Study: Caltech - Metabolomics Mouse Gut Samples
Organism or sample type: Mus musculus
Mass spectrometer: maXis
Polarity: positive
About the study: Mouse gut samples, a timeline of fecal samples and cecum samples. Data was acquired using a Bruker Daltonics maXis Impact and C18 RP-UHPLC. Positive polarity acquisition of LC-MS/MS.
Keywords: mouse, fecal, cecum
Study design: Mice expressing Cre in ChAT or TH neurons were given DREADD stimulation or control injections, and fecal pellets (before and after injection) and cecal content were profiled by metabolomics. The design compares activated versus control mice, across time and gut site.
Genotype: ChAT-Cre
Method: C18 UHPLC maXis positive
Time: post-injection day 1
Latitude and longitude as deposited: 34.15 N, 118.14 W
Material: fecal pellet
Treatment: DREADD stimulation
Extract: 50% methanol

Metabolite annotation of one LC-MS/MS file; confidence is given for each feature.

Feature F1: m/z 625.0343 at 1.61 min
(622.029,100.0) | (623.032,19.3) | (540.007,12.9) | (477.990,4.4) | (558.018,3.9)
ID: Not annotated.

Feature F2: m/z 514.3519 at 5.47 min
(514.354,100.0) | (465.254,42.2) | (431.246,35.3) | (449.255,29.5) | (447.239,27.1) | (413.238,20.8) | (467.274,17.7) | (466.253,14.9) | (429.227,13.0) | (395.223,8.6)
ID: No confident match or formula.

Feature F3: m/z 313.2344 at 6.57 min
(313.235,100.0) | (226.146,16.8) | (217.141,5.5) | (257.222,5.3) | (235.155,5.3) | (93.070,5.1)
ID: Unknown.
